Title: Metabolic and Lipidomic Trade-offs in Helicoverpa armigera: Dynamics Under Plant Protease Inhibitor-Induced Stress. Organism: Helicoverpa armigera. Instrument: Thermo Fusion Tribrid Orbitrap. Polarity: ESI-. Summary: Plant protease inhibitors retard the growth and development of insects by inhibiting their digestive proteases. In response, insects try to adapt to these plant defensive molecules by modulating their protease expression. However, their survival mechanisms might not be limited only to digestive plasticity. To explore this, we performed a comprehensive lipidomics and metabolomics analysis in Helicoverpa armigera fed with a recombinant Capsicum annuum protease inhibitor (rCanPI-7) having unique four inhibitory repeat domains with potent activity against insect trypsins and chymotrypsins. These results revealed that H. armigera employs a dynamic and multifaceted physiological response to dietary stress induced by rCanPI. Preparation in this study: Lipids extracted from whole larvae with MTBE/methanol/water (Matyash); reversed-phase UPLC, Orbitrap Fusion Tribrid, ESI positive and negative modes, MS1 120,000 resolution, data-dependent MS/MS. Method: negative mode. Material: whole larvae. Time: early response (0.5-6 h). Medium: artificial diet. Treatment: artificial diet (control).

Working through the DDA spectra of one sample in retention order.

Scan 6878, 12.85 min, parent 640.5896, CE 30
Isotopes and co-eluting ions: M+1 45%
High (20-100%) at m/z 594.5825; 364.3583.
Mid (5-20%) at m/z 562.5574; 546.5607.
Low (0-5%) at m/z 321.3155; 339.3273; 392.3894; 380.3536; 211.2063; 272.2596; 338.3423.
The ion is C39H78NO5-. Likely class: Sphingolipids. Confidence 1.00.
Fragment ions: 321.3155: C22H41O-; 339.3273: C22H43O2-; 364.3583: C24H46NO-; 392.3894: C26H50NO-; 546.5607: C37H72NO- (C2H6O4 lost); 562.5574: C37H72NO2- (C2H6O3 lost); 594.5825: C38H76NO3- (CH2O2 lost)

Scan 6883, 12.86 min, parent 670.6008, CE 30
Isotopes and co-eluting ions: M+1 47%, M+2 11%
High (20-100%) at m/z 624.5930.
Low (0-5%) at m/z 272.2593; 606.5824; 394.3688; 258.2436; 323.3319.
The ion is C40H80NO6-. Likely class: Sphingolipids. Confidence 1.00.
Fragment ions: 272.2593: C16H34NO2-; 606.5824: C39H76NO3- (CH2O2 + H2O lost); 624.5930: C39H78NO4- (CH2O2 lost)

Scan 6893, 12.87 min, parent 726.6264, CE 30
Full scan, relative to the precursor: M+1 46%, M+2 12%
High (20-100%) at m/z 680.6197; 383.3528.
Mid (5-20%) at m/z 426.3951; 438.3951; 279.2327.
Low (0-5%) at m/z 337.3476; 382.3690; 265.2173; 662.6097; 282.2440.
The ion is C43H84NO7-. Likely class: Sphingolipids. Confidence 1.00.
Fragment ions: 279.2327: C18H31O2-; 337.3476: C23H45O-; 382.3690: C24H48NO2-; 383.3528: C24H47O3-; 426.3951: C26H52NO3-; 438.3951: C27H52NO3-; 680.6197: C42H82NO5- (CH2O2 lost)

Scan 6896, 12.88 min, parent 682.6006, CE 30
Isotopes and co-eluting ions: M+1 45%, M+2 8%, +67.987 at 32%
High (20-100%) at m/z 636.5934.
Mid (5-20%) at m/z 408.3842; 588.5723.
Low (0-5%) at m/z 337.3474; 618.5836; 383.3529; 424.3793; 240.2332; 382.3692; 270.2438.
The ion is C41H80NO6-. Confidence 1.00.
Fragment ions: 337.3474: C23H45O-; 408.3842: C26H50NO2-; 588.5723: C39H74NO2- (C2H6O4 lost); 618.5836: C40H76NO3- (CH2O2 + H2O lost); 636.5934: C40H78NO4- (CH2O2 lost)

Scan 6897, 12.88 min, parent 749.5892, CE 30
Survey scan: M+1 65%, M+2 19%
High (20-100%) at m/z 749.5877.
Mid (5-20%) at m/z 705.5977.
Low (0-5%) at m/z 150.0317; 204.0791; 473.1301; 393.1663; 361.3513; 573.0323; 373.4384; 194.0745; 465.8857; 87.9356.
Ion C52H77O3-, likely [M-H]- of C52H78O3; structure open. Likely class: Prenol lipids. Confidence 0.94.
Ranked candidates for C52H78O3 [M-H]-: 4-hydroxy-3-all-trans-nonaprenylbenzoic acid, CC(C)=CCCC(C)=CCCC(C)=CCCC(C)=CCCC(C)=CCCC(C)=CCCC(C)=CCCC(C)=CCCC(C)=CCc1cc(C(=O)O)ccc1O 0.46; other 0.54
Fragment ions: 150.0317: C8H6O3-•; 204.0791: C12H12O3-•; 705.5977: C51H77O- (CO2 lost); 749.5877: C52H77O3- (precursor)

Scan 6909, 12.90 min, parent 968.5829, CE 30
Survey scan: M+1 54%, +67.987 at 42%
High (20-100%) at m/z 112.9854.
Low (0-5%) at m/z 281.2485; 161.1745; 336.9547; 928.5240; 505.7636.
No annotation.

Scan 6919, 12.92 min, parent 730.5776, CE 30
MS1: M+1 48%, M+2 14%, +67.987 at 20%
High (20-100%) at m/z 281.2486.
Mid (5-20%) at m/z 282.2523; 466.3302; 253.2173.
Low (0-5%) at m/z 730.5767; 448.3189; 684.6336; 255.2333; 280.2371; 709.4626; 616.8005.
Ion C41H81NO7P-, likely [M-H]- of C41H82NO7P; structure open. Likely class: Glycerophospholipids. Confidence 0.97.
Fragment ions: 253.2173: C16H29O2-; 281.2486: C18H33O2-; 466.3302: C23H49NO6P-; 730.5767: C41H81NO7P- (precursor)

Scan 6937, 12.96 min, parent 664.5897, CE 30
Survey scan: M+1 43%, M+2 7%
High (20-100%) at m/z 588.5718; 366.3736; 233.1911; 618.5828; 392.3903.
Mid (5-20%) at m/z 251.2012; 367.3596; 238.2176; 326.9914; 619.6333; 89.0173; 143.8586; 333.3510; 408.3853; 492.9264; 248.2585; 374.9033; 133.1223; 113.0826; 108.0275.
The ion is C41H78NO5-. Confidence 0.99.
Fragment ions: 233.1911: C16H25O-; 238.2176: C15H28NO-; 251.2012: C16H27O2-; 333.3510: C24H45-; 366.3736: C24H48NO-; 367.3596: C24H47O2-; 392.3903: C26H50NO-; 408.3853: C26H50NO2-; 588.5718: C39H74NO2- (C2H4O3 lost); 618.5828: C40H76NO3- (CH2O2 lost)

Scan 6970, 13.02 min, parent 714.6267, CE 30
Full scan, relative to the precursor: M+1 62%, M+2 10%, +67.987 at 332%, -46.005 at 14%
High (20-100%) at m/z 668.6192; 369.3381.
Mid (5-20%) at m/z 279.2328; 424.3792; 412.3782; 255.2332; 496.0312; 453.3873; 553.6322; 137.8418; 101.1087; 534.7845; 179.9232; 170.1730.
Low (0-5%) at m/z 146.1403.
The ion is C42H84NO7-. Likely class: Sphingolipids. Confidence 1.00.
Fragment ions: 255.2332: C16H31O2-; 279.2328: C18H31O2-; 369.3381: C23H45O3-; 412.3782: C25H50NO3-; 424.3792: C26H50NO3-; 668.6192: C41H82NO5- (CH2O2 lost)

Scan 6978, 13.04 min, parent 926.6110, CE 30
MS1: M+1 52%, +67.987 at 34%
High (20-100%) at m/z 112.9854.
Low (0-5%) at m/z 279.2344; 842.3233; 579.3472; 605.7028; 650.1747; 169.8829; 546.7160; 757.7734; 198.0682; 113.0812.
The ion is C48H90NNaO12P-. Another ion of the same compound would help confirm this. Confidence 0.97.
Fragment ions: 112.9854: C2H2NaO4-; 279.2344: C18H31O2-

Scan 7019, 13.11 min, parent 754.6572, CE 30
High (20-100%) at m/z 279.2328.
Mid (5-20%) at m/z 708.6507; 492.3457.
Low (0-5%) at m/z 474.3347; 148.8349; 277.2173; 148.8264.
The ion is C45H88NO7-. Likely class: Sphingolipids. Confidence 1.00.
Fragment ions: 279.2328: C18H31O2-; 708.6507: C44H86NO5- (CH2O2 lost)

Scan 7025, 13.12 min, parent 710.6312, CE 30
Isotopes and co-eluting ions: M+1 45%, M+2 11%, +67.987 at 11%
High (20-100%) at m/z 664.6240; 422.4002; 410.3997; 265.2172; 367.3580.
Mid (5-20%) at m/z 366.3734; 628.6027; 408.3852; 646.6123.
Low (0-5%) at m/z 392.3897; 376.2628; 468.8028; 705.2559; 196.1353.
The ion is C43H84NO6-. Likely class: Sphingolipids. Confidence 1.00.
Fragment ions: 265.2172: C17H29O2-; 366.3734: C24H48NO-; 367.3580: C24H47O2-; 392.3897: C26H50NO-; 408.3852: C26H50NO2-; 410.3997: C26H52NO2-; 422.4002: C27H52NO2-; 628.6027: C42H78NO2- (CH6O4 lost); 646.6123: C42H80NO3- (CH2O2 + H2O lost); 664.6240: C42H82NO4- (CH2O2 lost)
